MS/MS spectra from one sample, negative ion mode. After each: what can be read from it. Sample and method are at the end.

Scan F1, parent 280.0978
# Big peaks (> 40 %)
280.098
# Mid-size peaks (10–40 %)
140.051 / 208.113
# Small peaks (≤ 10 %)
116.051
C17H14NO3-; most likely C17H15NO3 as [M-H]-. No structure assigned. Estimated probability 0.99.
Chance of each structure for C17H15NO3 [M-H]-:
  CC(C)=C1C(=O)OC(=O)C1=Cc1cn(C)c2ccccc12 (9%)
  CC(C)=C1C(=O)OC(=O)C1=C(C)c1c[nH]c2ccccc12 (in silico) (7%)
  3-(1,2-dimethylindol-3-yl)-4-prop-1-enylfuran-2,5-dione, CC=CC1=C(c2c(C)n(C)c3ccccc23)C(=O)OC1=O (3%)
  other (81%)
Peaks:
  116.051: C8H6N-
  140.051: C10H6N-
  208.113: C15H14N-
  280.098: C17H14NO3- precursor

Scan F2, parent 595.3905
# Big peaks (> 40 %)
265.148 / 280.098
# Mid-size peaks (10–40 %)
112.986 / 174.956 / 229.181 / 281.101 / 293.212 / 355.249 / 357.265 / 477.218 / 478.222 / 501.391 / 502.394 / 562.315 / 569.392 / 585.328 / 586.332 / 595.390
No confident match or formula.

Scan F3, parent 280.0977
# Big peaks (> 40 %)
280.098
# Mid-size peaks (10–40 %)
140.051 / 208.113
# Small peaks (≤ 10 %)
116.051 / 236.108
C17H14NO3-; most likely C17H15NO3 as [M-H]-. No structure assigned. Estimated probability 0.99.
Chance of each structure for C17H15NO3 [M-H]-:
  CC(C)=C1C(=O)OC(=O)C1=Cc1cn(C)c2ccccc12 (9%)
  CC(C)=C1C(=O)OC(=O)C1=C(C)c1c[nH]c2ccccc12 (in silico) (7%)
  3-(1,2-dimethylindol-3-yl)-4-prop-1-enylfuran-2,5-dione, CC=CC1=C(c2c(C)n(C)c3ccccc23)C(=O)OC1=O (3%)
  other (81%)
Peaks:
  116.051: C8H6N-
  140.051: C10H6N-
  208.113: C15H14N-
  236.108: C16H14NO-
  280.098: C17H14NO3- precursor

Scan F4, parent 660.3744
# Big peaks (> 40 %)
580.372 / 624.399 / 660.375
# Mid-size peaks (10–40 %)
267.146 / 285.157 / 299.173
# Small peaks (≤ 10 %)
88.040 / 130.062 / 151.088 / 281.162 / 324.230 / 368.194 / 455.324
C31H55ClN5O8-; most likely C31H55N5O8 as [M+Cl]-. No structure assigned. Likely class: Peptidomimetics. Estimated probability 0.98.
Peaks:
  88.040: C3H6NO2-
  130.062: C4H8N3O2-
  151.088: C8H11N2O-
  267.146: C12H19N4O3-
  281.162: C13H21N4O3-
  285.157: C12H21N4O4-
  299.173: C13H23N4O4-
  324.230: C17H30N3O3-
  368.194: C16H26N5O5-
  455.324: C23H43N4O5-
  624.399: C31H54N5O8-
  660.375: C31H55ClN5O8- precursor

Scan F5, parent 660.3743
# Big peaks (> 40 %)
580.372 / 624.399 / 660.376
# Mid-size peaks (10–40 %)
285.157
C31H55ClN5O8-; most likely C31H55N5O8 as [M+Cl]-. No structure assigned. Likely class: Peptidomimetics. Estimated probability 0.99.
Peaks:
  285.157: C12H21N4O4-
  624.399: C31H54N5O8-
  660.376: C31H55ClN5O8- precursor

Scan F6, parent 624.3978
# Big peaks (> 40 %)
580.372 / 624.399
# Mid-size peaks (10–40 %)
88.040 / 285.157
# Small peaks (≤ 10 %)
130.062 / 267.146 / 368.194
C31H54N5O8-; most likely C31H55N5O8 as [M-H]-. No structure assigned. Likely class: Peptidomimetics. Estimated probability 0.99.
Peaks:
  88.040: C3H6NO2-
  130.062: C4H8N3O2-
  267.146: C12H19N4O3-
  285.157: C12H21N4O4-
  368.194: C16H26N5O5-
  580.372: C29H50N5O7-
  624.399: C31H54N5O8- precursor

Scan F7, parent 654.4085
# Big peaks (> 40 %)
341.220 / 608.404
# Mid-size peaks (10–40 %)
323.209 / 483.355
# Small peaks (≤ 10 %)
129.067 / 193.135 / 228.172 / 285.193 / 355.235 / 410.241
Ion formula C32H56N5O9-; adduct and structure open. Likely class: Peptidomimetics. Estimated probability 1.00.
Peaks:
  129.067: C5H9N2O2-
  193.135: C11H17N2O-
  228.172: C11H22N3O2-
  285.193: C13H25N4O3-
  323.209: C16H27N4O3-
  341.220: C16H29N4O4-
  355.235: C17H31N4O4-
  608.404: C31H54N5O7-

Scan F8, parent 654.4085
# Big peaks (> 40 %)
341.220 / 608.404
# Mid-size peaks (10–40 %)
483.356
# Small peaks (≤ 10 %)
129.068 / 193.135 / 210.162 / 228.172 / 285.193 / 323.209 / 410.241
Ion formula C32H56N5O9-; adduct and structure open. Likely class: Peptidomimetics. Estimated probability 1.00.
Peaks:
  193.135: C11H17N2O-
  228.172: C11H22N3O2-
  285.193: C13H25N4O3-
  323.209: C16H27N4O3-
  341.220: C16H29N4O4-
  410.241: C19H32N5O5-
  483.356: C25H47N4O5-
  608.404: C31H54N5O7-
